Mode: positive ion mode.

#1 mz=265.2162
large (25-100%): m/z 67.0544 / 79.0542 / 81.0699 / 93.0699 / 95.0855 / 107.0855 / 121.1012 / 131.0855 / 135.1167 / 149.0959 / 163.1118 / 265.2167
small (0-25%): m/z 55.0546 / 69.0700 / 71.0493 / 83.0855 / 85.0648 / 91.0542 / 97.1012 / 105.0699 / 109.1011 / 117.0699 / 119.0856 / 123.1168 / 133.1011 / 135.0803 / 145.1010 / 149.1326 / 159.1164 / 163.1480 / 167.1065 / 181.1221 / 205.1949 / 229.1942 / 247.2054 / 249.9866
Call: The ion is C17H29O2+. Class: Fatty Acyls. Estimated probability 1.00. Eluted at 158 s.
Peak assignments: 55.0546 = C4H7+ | 67.0544 = C5H7+ | 69.0700 = C5H9+ | 71.0493 = C4H7O+ | 79.0542 = C6H7+ | 81.0699 = C6H9+ | 83.0855 = C6H11+ | 85.0648 = C5H9O+ | 91.0542 = C7H7+ | 93.0699 = C7H9+ | 95.0855 = C7H11+ | 97.1012 = C7H13+ | 105.0699 = C8H9+ | 107.0855 = C8H11+ | 109.1011 = C8H13+ | 117.0699 = C9H9+ | 119.0856 = C9H11+ | 121.1012 = C9H13+ | 123.1168 = C9H15+ | 131.0855 = C10H11+ | 133.1011 = C10H13+ | 135.0803 = C9H11O+ | 135.1167 = C10H15+ | 145.1010 = C11H13+ | 149.0959 = C10H13O+ | 149.1326 = C11H17+ | 163.1118 = C11H15O+ | 163.1480 = C12H19+ | 167.1065 = C10H15O2+ loss of C7H14 | 181.1221 = C11H17O2+ loss of C6H12 | 205.1949 = C15H25+ loss of C2H4O2 | 229.1942 = C17H25+ loss of 2 H2O | 247.2054 = C17H27O+ loss of H2O | 265.2167 = precursor

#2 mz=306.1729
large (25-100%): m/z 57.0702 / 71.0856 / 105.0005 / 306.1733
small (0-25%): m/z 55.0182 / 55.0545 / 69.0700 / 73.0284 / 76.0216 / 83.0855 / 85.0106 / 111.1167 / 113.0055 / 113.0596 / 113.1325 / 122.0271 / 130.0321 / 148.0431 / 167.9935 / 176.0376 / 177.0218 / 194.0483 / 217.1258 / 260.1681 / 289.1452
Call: The ion is C14H28NO4S+. Estimated probability 1.00. Eluted at 156 s.
Peak assignments: 57.0702 = C4H9+ | 69.0700 = C5H9+ | 71.0856 = C5H11+ | 76.0216 = C2H6NS+ | 105.0005 = C3H5O2S+ | 113.1325 = C8H17+ | 130.0321 = C5H8NOS+ | 177.0218 = C6H9O4S+ | 217.1258 = C11H21O2S+ loss of C3H7NO2 | 260.1681 = C13H26NO2S+ loss of CH2O2 | 306.1733 = precursor

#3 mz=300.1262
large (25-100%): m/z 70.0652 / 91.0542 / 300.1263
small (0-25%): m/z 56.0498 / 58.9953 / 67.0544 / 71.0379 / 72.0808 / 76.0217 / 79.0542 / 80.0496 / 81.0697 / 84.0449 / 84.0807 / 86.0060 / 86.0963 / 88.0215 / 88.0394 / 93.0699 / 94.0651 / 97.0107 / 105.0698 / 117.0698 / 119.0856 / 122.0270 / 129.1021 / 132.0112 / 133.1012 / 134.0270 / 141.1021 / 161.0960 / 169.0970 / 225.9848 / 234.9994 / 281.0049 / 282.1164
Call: Tentative composition C14H22NO4S+. This ion alone may not settle the call. Estimated probability 0.53. Eluted at 144 s.
Peak assignments: 56.0498 = C3H6N+ | 58.9953 = C2H3S+ | 67.0544 = C5H7+ | 70.0652 = C4H8N+ | 72.0808 = C4H10N+ | 79.0542 = C6H7+ | 81.0697 = C6H9+ | 84.0449 = C4H6NO+ | 84.0807 = C5H10N+ | 86.0060 = C3H4NS+ | 86.0963 = C5H12N+ | 88.0215 = C3H6NS+ | 88.0394 = C3H6NO2+ | 91.0542 = C7H7+ | 93.0699 = C7H9+ | 105.0698 = C8H9+ | 117.0698 = C9H9+ | 119.0856 = C9H11+ | 122.0270 = C3H8NO2S+ | 132.0112 = C4H6NO2S+ | 133.1012 = C10H13+ | 134.0270 = C4H8NO2S+ | 161.0960 = C11H13O+ | 282.1164 = C14H20NO3S+ loss of H2O | 300.1263 = precursor

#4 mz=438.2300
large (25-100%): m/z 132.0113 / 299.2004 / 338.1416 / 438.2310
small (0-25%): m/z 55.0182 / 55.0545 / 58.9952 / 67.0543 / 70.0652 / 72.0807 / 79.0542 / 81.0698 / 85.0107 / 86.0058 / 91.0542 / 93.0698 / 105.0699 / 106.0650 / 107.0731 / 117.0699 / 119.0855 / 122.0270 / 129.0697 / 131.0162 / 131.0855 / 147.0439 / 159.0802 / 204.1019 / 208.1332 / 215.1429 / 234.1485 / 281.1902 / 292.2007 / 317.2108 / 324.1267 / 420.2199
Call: The ion is C23H36NO5S+. Estimated probability 0.96. Eluted at 151 s.
Possible structures for C23H37NO6S [M+H-H2O]+ (probability): Lipoxin E4, CCCCCC(O)C=CC=CC=CC=CC(SCC(N)C(=O)O)C(O)CCCC(=O)O 0.05 | CCCCCC(O)C=CC1C(SCC(N)C(=O)O)CC(=O)C1CC=CCCCC(=O)O (in silico) 0.05 | not listed 0.90
Peak assignments: 55.0182 = C3H3O+ | 55.0545 = C4H7+ | 58.9952 = C2H3S+ | 67.0543 = C5H7+ | 70.0652 = C4H8N+ | 72.0807 = C4H10N+ | 79.0542 = C6H7+ | 81.0698 = C6H9+ | 85.0107 = C4H5S+ | 86.0058 = C3H4NS+ | 91.0542 = C7H7+ | 93.0698 = C7H9+ | 105.0699 = C8H9+ | 106.0650 = C7H8N+ | 117.0699 = C9H9+ | 119.0855 = C9H11+ | 122.0270 = C3H8NO2S+ | 129.0697 = C10H9+ | 131.0162 = C5H7O2S+ | 131.0855 = C10H11+ | 132.0113 = C4H6NO2S+ | 147.0439 = C9H7O2+ | 159.0802 = C11H11O+ | 204.1019 = C12H14NO2+ | 208.1332 = C12H18NO2+ | 215.1429 = C15H19O+ | 234.1485 = C14H20NO2+ | 281.1902 = C20H25O+ | 299.2004 = C20H27O2+ | 317.2108 = C20H29O3+ | 324.1267 = C16H22NO4S+ | 338.1416 = C17H24NO4S+ | 420.2199 = C23H34NO4S+ loss of H2O | 438.2310 = precursor

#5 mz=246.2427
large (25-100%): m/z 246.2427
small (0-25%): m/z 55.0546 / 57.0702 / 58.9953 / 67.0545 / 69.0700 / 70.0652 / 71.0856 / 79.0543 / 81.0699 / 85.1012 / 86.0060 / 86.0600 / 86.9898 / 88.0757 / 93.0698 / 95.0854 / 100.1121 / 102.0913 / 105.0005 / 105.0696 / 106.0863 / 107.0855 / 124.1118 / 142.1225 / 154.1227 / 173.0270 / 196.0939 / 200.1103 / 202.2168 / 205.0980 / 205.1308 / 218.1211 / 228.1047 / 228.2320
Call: The ion is C14H32NO2+. Estimated probability 1.00. Eluted at 154 s.
Peak assignments: 55.0546 = C4H7+ | 57.0702 = C4H9+ | 67.0545 = C5H7+ | 69.0700 = C5H9+ | 71.0856 = C5H11+ | 79.0543 = C6H7+ | 81.0699 = C6H9+ | 85.1012 = C6H13+ | 93.0698 = C7H9+ | 95.0854 = C7H11+ | 107.0855 = C8H11+ | 202.2168 = C12H28NO+ loss of C2H4O | 228.2320 = C14H30NO+ loss of H2O | 246.2427 = precursor

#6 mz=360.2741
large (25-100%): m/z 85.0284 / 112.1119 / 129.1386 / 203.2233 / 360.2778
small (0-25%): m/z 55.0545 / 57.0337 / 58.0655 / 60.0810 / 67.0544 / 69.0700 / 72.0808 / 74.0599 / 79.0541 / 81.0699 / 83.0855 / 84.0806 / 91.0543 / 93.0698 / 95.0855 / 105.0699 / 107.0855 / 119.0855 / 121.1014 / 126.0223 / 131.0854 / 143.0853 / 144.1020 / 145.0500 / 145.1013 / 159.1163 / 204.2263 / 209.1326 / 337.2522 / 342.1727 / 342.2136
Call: Level 3: CAR 12:0;O | C19H37NO5 | [M+H]+. Eluted at 158 s.
Peak assignments: 55.0545 = C4H7+ | 58.0655 = C3H8N+ | 60.0810 = C3H10N+ | 67.0544 = C5H7+ | 69.0700 = C5H9+ | 72.0808 = C4H10N+ | 74.0599 = C3H8NO+ | 79.0541 = C6H7+ | 81.0699 = C6H9+ | 83.0855 = C6H11+ | 84.0806 = C5H10N+ | 85.0284 = C4H5O2+ | 91.0543 = C7H7+ | 93.0698 = C7H9+ | 95.0855 = C7H11+ | 105.0699 = C8H9+ | 112.1119 = C7H14N+ | 119.0855 = C9H11+ | 143.0853 = C11H11+ | 360.2778 = precursor

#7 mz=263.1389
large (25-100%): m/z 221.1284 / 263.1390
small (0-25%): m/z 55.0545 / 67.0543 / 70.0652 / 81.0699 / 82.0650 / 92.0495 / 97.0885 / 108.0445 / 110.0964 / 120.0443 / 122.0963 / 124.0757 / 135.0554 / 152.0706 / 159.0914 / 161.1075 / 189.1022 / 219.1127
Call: The ion is C14H19N2O3+. Estimated probability 0.99. Eluted at 149 s.
Peak assignments: 70.0652 = C4H8N+ | 110.0964 = C7H12N+ | 161.1075 = C10H13N2+ | 189.1022 = C11H13N2O+ loss of C3H6O2 | 221.1284 = C12H17N2O2+ loss of C2H2O | 263.1390 = precursor

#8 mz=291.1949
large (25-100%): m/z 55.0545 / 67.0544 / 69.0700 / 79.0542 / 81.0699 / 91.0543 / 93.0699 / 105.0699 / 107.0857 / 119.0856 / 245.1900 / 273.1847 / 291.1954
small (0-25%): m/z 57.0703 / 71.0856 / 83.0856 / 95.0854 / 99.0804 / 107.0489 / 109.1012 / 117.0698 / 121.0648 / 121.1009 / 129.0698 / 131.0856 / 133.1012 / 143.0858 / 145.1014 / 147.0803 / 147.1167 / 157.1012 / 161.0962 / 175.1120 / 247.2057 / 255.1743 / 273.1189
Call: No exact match. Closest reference: Prostaglandin A1, CCCCCC(O)C=CC1C=CC(=O)C1CCCCCCC(=O)O ([M+H-H2O]+ 319.2268), shifted by -28.0313 (-C2H4). 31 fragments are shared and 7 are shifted. Ion formula C18H27O3+. The link is tentative. Eluted at 159 s.
Peak assignments: 55.0545 = C4H7+ | 57.0703 = C4H9+ | 67.0544 = C5H7+ | 69.0700 = C5H9+ | 79.0542 = C6H7+ | 81.0699 = C6H9+ | 83.0856 = C6H11+ | 91.0543 = C7H7+ | 93.0699 = C7H9+ | 95.0854 = C7H11+ | 105.0699 = C8H9+ | 107.0489 = C7H7O+ | 107.0857 = C8H11+ | 109.1012 = C8H13+ | 117.0698 = C9H9+ | 119.0856 = C9H11+ | 121.0648 = C8H9O+ | 129.0698 = C10H9+ | 131.0856 = C10H11+ | 133.1012 = C10H13+ | 143.0858 = C11H11+ | 145.1014 = C11H13+ | 147.0803 = C10H11O+ | 147.1167 = C11H15+ | 157.1012 = C12H13+ | 161.0962 = C11H13O+ | 175.1120 = C12H15O+ | 245.1900 = C17H25O+ loss of CH2O2 | 255.1743 = C18H23O+ loss of 2 H2O | 273.1847 = C18H25O2+ loss of H2O | 291.1954 = precursor

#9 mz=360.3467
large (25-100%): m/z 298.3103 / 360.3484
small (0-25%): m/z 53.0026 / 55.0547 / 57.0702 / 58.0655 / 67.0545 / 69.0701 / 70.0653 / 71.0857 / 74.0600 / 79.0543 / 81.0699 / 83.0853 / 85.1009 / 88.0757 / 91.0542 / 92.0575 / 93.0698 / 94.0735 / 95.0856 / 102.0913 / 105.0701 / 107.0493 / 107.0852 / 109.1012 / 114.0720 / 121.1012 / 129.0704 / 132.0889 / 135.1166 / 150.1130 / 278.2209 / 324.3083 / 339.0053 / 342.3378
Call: Precursor ion composition C21H46NO3+; no structure assigned. Eluted at 170 s.
Peak assignments: 55.0547 = C4H7+ | 57.0702 = C4H9+ | 67.0545 = C5H7+ | 69.0701 = C5H9+ | 70.0653 = C4H8N+ | 71.0857 = C5H11+ | 74.0600 = C3H8NO+ | 81.0699 = C6H9+ | 85.1009 = C6H13+ | 88.0757 = C4H10NO+ | 93.0698 = C7H9+ | 95.0856 = C7H11+ | 102.0913 = C5H12NO+ | 105.0701 = C8H9+ | 298.3103 = C19H40NO+ loss of C2H6O2 | 360.3484 = precursor

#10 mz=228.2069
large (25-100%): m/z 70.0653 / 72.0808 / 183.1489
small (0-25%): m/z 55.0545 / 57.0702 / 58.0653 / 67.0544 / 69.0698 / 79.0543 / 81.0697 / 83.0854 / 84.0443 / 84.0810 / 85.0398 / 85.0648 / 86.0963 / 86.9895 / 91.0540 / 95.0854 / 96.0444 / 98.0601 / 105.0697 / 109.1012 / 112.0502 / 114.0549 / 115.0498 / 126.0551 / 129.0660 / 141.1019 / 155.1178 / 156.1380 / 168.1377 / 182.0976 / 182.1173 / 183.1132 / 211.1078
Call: The ion is C12H26N3O+. Estimated probability 0.96. Eluted at 151 s.
Peak assignments: 55.0545 = C4H7+ | 57.0702 = C4H9+ | 67.0544 = C5H7+ | 69.0698 = C5H9+ | 70.0653 = C4H8N+ | 72.0808 = C4H10N+ | 79.0543 = C6H7+ | 81.0697 = C6H9+ | 84.0443 = C4H6NO+ | 86.0963 = C5H12N+ | 95.0854 = C7H11+ | 105.0697 = C8H9+ | 156.1380 = C9H18NO+ loss of C3H8N2 | 183.1489 = C10H19N2O+ loss of C2H7N

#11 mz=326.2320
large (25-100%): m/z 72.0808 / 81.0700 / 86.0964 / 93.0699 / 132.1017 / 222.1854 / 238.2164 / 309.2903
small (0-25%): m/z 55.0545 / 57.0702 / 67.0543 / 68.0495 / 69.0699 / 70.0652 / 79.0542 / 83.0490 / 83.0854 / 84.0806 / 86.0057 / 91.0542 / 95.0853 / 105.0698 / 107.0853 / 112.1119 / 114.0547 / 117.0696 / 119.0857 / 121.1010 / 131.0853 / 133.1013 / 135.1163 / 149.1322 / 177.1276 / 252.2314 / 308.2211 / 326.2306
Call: The ion is C18H32NO4+. Class: Carboxylic acids and derivatives. Estimated probability 1.00. Eluted at 159 s.
Possible structures for C18H31NO4 [M+H]+ (probability): N-<9,10-dihydrojasmonoyl>-(S)-isoleucine, CCCCCC1C(=O)CCC1CC(=O)NC(C(=O)O)C(C)CC 0.21 | not listed 0.79
Peak assignments: 55.0545 = C4H7+ | 57.0702 = C4H9+ | 67.0543 = C5H7+ | 68.0495 = C4H6N+ | 69.0699 = C5H9+ | 70.0652 = C4H8N+ | 72.0808 = C4H10N+ | 79.0542 = C6H7+ | 81.0700 = C6H9+ | 83.0490 = C5H7O+ | 83.0854 = C6H11+ | 84.0806 = C5H10N+ | 86.0964 = C5H12N+ | 91.0542 = C7H7+ | 93.0699 = C7H9+ | 95.0853 = C7H11+ | 105.0698 = C8H9+ | 107.0853 = C8H11+ | 112.1119 = C7H14N+ | 114.0547 = C5H8NO2+ | 117.0696 = C9H9+ | 119.0857 = C9H11+ | 121.1010 = C9H13+ | 131.0853 = C10H11+ | 132.1017 = C6H14NO2+ | 133.1013 = C10H13+ | 135.1163 = C10H15+ | 149.1322 = C11H17+ | 177.1276 = C12H17O+ | 222.1854 = C14H24NO+ | 238.2164 = C15H28NO+ loss of C3H4O3 | 252.2314 = C16H30NO+ loss of C2H2O3 | 308.2211 = C18H30NO3+ loss of H2O | 326.2306 = precursor

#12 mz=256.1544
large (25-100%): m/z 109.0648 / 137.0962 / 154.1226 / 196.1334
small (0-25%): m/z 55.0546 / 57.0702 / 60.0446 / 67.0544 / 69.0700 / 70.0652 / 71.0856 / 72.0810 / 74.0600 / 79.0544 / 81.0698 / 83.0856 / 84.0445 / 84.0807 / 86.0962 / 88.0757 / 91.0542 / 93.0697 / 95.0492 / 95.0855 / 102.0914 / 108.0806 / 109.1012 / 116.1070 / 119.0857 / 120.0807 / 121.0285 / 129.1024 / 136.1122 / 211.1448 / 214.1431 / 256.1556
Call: The ion is C13H22NO4+. Estimated probability 0.99. Eluted at 148 s.
Peak assignments: 55.0546 = C4H7+ | 57.0702 = C4H9+ | 60.0446 = C2H6NO+ | 67.0544 = C5H7+ | 69.0700 = C5H9+ | 70.0652 = C4H8N+ | 81.0698 = C6H9+ | 84.0807 = C5H10N+ | 86.0962 = C5H12N+ | 88.0757 = C4H10NO+ | 91.0542 = C7H7+ | 95.0855 = C7H11+ | 102.0914 = C5H12NO+ | 109.0648 = C7H9O+ | 109.1012 = C8H13+ | 120.0807 = C8H10N+ | 121.0285 = C7H5O2+ | 136.1122 = C9H14N+ | 137.0962 = C9H13O+ | 154.1226 = C9H16NO+ | 196.1334 = C11H18NO2+ loss of C2H4O2 | 214.1431 = C11H20NO3+ loss of C2H2O | 256.1556 = precursor

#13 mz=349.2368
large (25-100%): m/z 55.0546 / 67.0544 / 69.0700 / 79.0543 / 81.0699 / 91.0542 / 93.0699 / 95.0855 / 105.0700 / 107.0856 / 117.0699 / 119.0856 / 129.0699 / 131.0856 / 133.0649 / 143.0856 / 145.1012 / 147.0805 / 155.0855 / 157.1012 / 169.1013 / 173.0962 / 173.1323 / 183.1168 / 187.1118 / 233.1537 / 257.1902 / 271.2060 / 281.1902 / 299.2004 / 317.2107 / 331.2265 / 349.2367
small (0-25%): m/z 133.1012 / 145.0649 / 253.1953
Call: The ion is C21H33O4+. Estimated probability 1.00. Eluted at 167 s.
Peak assignments: 55.0546 = C4H7+ | 67.0544 = C5H7+ | 69.0700 = C5H9+ | 79.0543 = C6H7+ | 81.0699 = C6H9+ | 91.0542 = C7H7+ | 93.0699 = C7H9+ | 95.0855 = C7H11+ | 105.0700 = C8H9+ | 107.0856 = C8H11+ | 117.0699 = C9H9+ | 119.0856 = C9H11+ | 129.0699 = C10H9+ | 131.0856 = C10H11+ | 133.0649 = C9H9O+ | 133.1012 = C10H13+ | 143.0856 = C11H11+ | 145.0649 = C10H9O+ | 145.1012 = C11H13+ | 147.0805 = C10H11O+ | 155.0855 = C12H11+ | 157.1012 = C12H13+ | 169.1013 = C13H13+ | 173.0962 = C12H13O+ | 173.1323 = C13H17+ | 183.1168 = C14H15+ | 187.1118 = C13H15O+ | 233.1537 = C15H21O2+ | 253.1953 = C19H25+ loss of C2H8O4 | 257.1902 = C18H25O+ loss of C3H8O3 | 271.2060 = C19H27O+ loss of C2H6O3 | 281.1902 = C20H25O+ loss of CH8O3 | 299.2004 = C20H27O2+ loss of CH6O2 | 317.2107 = C20H29O3+ loss of CH4O | 331.2265 = C21H31O3+ loss of H2O | 349.2367 = precursor

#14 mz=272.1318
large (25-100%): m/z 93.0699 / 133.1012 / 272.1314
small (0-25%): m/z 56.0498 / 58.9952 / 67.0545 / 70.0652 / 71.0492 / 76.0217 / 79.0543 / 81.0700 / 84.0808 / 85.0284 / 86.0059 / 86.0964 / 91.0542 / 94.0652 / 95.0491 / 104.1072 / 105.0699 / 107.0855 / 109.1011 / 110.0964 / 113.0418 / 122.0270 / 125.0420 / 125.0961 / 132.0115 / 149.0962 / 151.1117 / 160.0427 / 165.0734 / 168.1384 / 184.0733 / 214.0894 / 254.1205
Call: Level 4: C13H21NO3S | [M+H]+. Eluted at 140 s.
Peak assignments: 56.0498 = C3H6N+ | 58.9952 = C2H3S+ | 70.0652 = C4H8N+ | 71.0492 = C4H7O+ | 79.0543 = C6H7+ | 81.0700 = C6H9+ | 84.0808 = C5H10N+ | 85.0284 = C4H5O2+ | 86.0059 = C3H4NS+ | 86.0964 = C5H12N+ | 91.0542 = C7H7+ | 93.0699 = C7H9+ | 104.1072 = C5H14NO+ | 105.0699 = C8H9+ | 107.0855 = C8H11+ | 109.1011 = C8H13+ | 110.0964 = C7H12N+ | 122.0270 = C3H8NO2S+ | 125.0420 = C7H9S+ | 125.0961 = C8H13O+ | 132.0115 = C4H6NO2S+ | 133.1012 = C10H13+ | 149.0962 = C10H13O+ | 151.1117 = C10H15O+ | 160.0427 = C6H10NO2S+ | 214.0894 = C10H16NO2S+ loss of C3H6O | 254.1205 = C13H20NO2S+ loss of H2O | 272.1314 = precursor

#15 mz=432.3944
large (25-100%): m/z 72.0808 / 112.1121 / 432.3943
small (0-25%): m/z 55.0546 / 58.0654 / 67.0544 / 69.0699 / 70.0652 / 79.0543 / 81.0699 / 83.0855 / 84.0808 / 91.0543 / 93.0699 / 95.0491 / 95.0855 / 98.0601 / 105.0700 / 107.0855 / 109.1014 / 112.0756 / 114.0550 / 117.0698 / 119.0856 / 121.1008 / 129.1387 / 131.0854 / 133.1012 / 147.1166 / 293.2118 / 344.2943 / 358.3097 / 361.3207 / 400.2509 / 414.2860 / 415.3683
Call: Likely formula C27H49N3O ([M+H]+, ion C27H50N3O+). Class: Carboxylic acids and derivatives. Estimated probability 1.00. Eluted at 162 s.
Peak assignments: 55.0546 = C4H7+ | 58.0654 = C3H8N+ | 67.0544 = C5H7+ | 69.0699 = C5H9+ | 70.0652 = C4H8N+ | 72.0808 = C4H10N+ | 79.0543 = C6H7+ | 81.0699 = C6H9+ | 83.0855 = C6H11+ | 84.0808 = C5H10N+ | 91.0543 = C7H7+ | 93.0699 = C7H9+ | 95.0855 = C7H11+ | 98.0601 = C5H8NO+ | 105.0700 = C8H9+ | 107.0855 = C8H11+ | 109.1014 = C8H13+ | 112.1121 = C7H14N+ | 119.0856 = C9H11+ | 121.1008 = C9H13+ | 129.1387 = C7H17N2+ | 131.0854 = C10H11+ | 133.1012 = C10H13+ | 344.2943 = C23H38NO+ loss of C4H12N2 | 358.3097 = C24H40NO+ loss of C3H10N2 | 361.3207 = C23H41N2O+ loss of C4H9N | 415.3683 = C27H47N2O+ loss of NH3 | 432.3943 = precursor

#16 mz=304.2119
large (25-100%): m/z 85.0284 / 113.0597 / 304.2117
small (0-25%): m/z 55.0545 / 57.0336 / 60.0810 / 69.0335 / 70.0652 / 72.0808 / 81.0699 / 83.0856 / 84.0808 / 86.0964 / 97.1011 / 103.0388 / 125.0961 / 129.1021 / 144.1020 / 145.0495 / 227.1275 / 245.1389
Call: CAR 8:0;O, C15H29NO5, [M+H]+; acylcarnitine by its class-specific fragments. Eluted at 141 s.
Peak assignments: 55.0545 = C4H7+ | 60.0810 = C3H10N+ | 69.0335 = C4H5O+ | 70.0652 = C4H8N+ | 72.0808 = C4H10N+ | 85.0284 = C4H5O2+ | 113.0597 = C6H9O2+ | 145.0495 = C6H9O4+ | 304.2117 = precursor

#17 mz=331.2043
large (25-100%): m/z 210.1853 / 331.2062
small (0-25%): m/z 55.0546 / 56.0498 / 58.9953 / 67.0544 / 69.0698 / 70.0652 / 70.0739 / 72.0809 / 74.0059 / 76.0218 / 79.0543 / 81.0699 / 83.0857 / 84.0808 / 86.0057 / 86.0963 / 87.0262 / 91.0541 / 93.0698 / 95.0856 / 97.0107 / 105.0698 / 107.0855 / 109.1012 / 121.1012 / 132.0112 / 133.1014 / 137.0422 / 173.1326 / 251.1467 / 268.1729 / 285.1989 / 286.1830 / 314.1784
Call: Likely formula C16H30N2O3S ([M+H]+, ion C16H31N2O3S+). Estimated probability 0.82. Eluted at 148 s.
Peak assignments: 55.0546 = C4H7+ | 56.0498 = C3H6N+ | 58.9953 = C2H3S+ | 67.0544 = C5H7+ | 69.0698 = C5H9+ | 70.0652 = C4H8N+ | 72.0809 = C4H10N+ | 74.0059 = C2H4NS+ | 76.0218 = C2H6NS+ | 79.0543 = C6H7+ | 81.0699 = C6H9+ | 83.0857 = C6H11+ | 84.0808 = C5H10N+ | 86.0057 = C3H4NS+ | 86.0963 = C5H12N+ | 87.0262 = C4H7S+ | 91.0541 = C7H7+ | 93.0698 = C7H9+ | 95.0856 = C7H11+ | 97.0107 = C5H5S+ | 105.0698 = C8H9+ | 107.0855 = C8H11+ | 109.1012 = C8H13+ | 121.1012 = C9H13+ | 132.0112 = C4H6NO2S+ | 133.1014 = C10H13+ | 137.0422 = C8H9S+ | 173.1326 = C13H17+ | 210.1853 = C13H24NO+ | 251.1467 = C15H23OS+ loss of CH8N2O2 | 268.1729 = C15H26NOS+ loss of CH5NO2 | 285.1989 = C15H29N2OS+ loss of CH2O2 | 286.1830 = C15H28NO2S+ loss of CH3NO | 314.1784 = C16H28NO3S+ loss of NH3 | 331.2062 = precursor

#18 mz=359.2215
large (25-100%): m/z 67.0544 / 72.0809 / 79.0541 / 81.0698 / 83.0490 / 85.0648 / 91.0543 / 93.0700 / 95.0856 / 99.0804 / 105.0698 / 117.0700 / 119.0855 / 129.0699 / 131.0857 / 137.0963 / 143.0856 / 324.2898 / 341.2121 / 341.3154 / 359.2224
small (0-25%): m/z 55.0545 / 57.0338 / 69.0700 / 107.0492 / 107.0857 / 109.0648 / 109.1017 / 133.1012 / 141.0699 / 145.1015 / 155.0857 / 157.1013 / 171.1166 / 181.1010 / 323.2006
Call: The ion is C22H31O4+. Estimated probability 1.00. Eluted at 156 s.
Peak assignments: 55.0545 = C4H7+ | 57.0338 = C3H5O+ | 67.0544 = C5H7+ | 69.0700 = C5H9+ | 79.0541 = C6H7+ | 81.0698 = C6H9+ | 83.0490 = C5H7O+ | 85.0648 = C5H9O+ | 91.0543 = C7H7+ | 93.0700 = C7H9+ | 95.0856 = C7H11+ | 99.0804 = C6H11O+ | 105.0698 = C8H9+ | 107.0492 = C7H7O+ | 107.0857 = C8H11+ | 109.0648 = C7H9O+ | 109.1017 = C8H13+ | 117.0700 = C9H9+ | 119.0855 = C9H11+ | 129.0699 = C10H9+ | 131.0857 = C10H11+ | 133.1012 = C10H13+ | 137.0963 = C9H13O+ | 141.0699 = C11H9+ | 143.0856 = C11H11+ | 145.1015 = C11H13+ | 155.0857 = C12H11+ | 157.1013 = C12H13+ | 171.1166 = C13H15+ | 181.1010 = C14H13+ | 323.2006 = C22H27O2+ loss of 2 H2O | 341.2121 = C22H29O3+ loss of H2O | 359.2224 = precursor

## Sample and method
Species: Mus musculus
Instrument: Q Exactive
Sample metadata: setting: ileum; time: 12 days post infection; material: small intestine tissue; health: Chagas disease; distance from anus: 15 cm; treatment: Trypanosoma cruzi infection; method: C8 reverse phase, positive mode, Q Exactive ddMS2
Title: Mice GIMap Small-Intestine Positive
